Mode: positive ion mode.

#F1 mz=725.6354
strong (>30%): 725.6365 [C43H85N2O6+ (precursor)]
medium (5-30%): 59.0609 [C2H7N2+] 452.3580 454.3888 [C27H52NO4+] 508.4522
weak (<5%): 195.0357 452.4045 453.3957 [C28H53O4+] 708.4526
Result: Ion formula C43H85N2O6+; adduct and structure open. This ion alone may not settle the call. Estimated probability 0.94. Elutes at 9.3 min.

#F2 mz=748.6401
strong (>30%): 748.6390 [C46H86NO6+ (precursor)]
medium (5-30%): 449.3563 451.3806 [C28H51O4+] 475.3783 [C30H51O4+] 477.3897 547.4711 [C35H63O4+] 561.4807 575.4967 589.5151
weak (<5%): 123.1160 [C9H15+] 184.0706 453.3807 453.4073 461.3604 [C29H49O4+] 463.3595 489.3946 [C31H53O4+] 503.4159 519.4327 533.4440 533.4684 535.4562 549.4775 573.4884 [C37H65O4+] 603.5273 641.6257 [C44H81O2+] 680.6100 713.6159 730.7072
Result: Precursor ion composition C46H86NO6+; no structure assigned. Elutes at 9.3 min.

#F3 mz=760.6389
strong (>30%): 184.0728 487.3775 [C31H51O4+] 575.4993 577.5169 [C37H69O4+]
medium (5-30%): 313.2741 [C19H37O3+] 439.3725 461.3600 [C29H49O4+] 463.3782 [C29H51O4+] 465.3906 489.3893 493.4178 521.4548 [C33H61O4+] 547.4693 [C35H63O4+] 549.4884 [C35H65O4+] 573.4871 [C37H65O4+] 601.5179 [C39H69O4+] 627.5295 743.6193 [C47H83O6+ (loss of NH3)] 743.6485 758.1839
weak (<5%): 185.0792 203.1792 367.2799 495.4319 515.4045 543.4350 725.6211 742.6774
Result: Level 3: TG 44:4 | C47H82O6 | [M+NH4]+. Sum composition; the individual chains are not resolved. Elutes at 9.3 min.

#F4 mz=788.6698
strong (>30%): 788.6689 [C49H90NO6+ (precursor)]
medium (5-30%): 489.3900 491.4069 [C31H55O4+] 493.4236 [C31H57O4+] 517.4202 543.4375 [C35H59O4+] 547.4681 573.4838 575.4990 601.5143 771.6411
weak (<5%): 184.0735 [C9H12O4+•] 261.2191 263.2373 311.2572 313.2700 337.2720 [C21H37O3+] 495.4329 515.4089 [C33H55O4+] 519.4385 [C33H59O4+] 521.4503 545.4528 549.4860 [C35H65O4+] 571.4698 [C37H63O4+] 577.5151 599.5062 [C39H67O4+] 753.6334
Result: The ion is best explained as C49H90NO6+. Elutes at 9.5 min.

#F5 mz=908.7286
strong (>30%): 908.7346 [C57H98NO7+ (precursor)]
medium (5-30%): 597.4791 [C38H63NO4+•] 599.5032 [C39H67O4+] 891.7002
weak (<5%): 184.0711 313.2762 563.4618 573.4809 577.5185 [C37H69O4+] 579.5284 587.4687 [C37H63O5+] 589.5159 [C38H69O4+] 591.5026 597.5250 [C40H69O3+] 601.5111 [C38H67NO4+•] 604.5320 [C38H70NO4+] 607.4754 [C40H63O4+] 609.4987 [C36H67NO6+•] 617.5202 621.4769 623.5019 [C41H67O4+] 625.5146 634.4945 635.5188 649.4998 873.7892 891.8181 905.8657
Result: Ion formula C57H98NO7+; adduct and structure open. Estimated probability 0.98. Elutes at 9.5 min.

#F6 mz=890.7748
strong (>30%): 591.4948 [C37H67O5+] 617.5098 890.7654
medium (5-30%): 577.5156 [C37H69O4+] 603.5317 [C39H71O4+] 873.7422
weak (<5%): 545.4525 569.4550 571.4648 575.4998 589.4789 593.5081 619.5261
Result: Precursor ion composition C55H104NO7+; no structure assigned. Elutes at 9.6 min.

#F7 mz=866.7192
strong (>30%): 866.7178 [C55H96NO6+ (precursor)]
medium (5-30%): 545.4532 [C35H61O4+] 547.4688 [C35H63O4+] 569.4521 571.4674 593.5105 [C37H69O5+] 599.4990 621.4843 [C41H65O4+] 849.6901
weak (<5%): 269.2261 [C20H29+] 285.2319 287.2375 [C20H31O+] 311.2583 [C19H35O3+] 337.2722 [C21H37O3+] 519.4388 [C33H59O4+] 521.4532 [C33H61O4+] 551.4982 565.4769 567.4370 573.4832 579.5282 595.4665 597.4840 601.5162 [C39H69O4+] 623.4986 625.5159 [C41H69O4+] 831.6799 863.9266
Result: Ion formula C55H96NO6+; adduct and structure open. Estimated probability 0.99. Elutes at 9.8 min.

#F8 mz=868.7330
strong (>30%): 571.4682 573.4836 597.4837 851.7064 868.7296 [C55H98NO6+ (precursor)]
medium (5-30%): 599.4993
weak (<5%): 261.2201 [C18H29O+] 263.2359 337.2719 569.4510 575.4996 595.4675 833.6948
Result: Precursor ion composition C55H98NO6+; no structure assigned. Elutes at 9.8 min.

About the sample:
Species: Homo sapiens
Study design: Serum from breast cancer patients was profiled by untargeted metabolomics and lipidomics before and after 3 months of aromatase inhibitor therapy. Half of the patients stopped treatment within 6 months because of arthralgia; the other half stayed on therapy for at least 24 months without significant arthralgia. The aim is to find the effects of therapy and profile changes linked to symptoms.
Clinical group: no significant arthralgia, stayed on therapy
Material: serum
Method: positive mode
Time: 3 months
Treatment: aromatase inhibitor therapy
Data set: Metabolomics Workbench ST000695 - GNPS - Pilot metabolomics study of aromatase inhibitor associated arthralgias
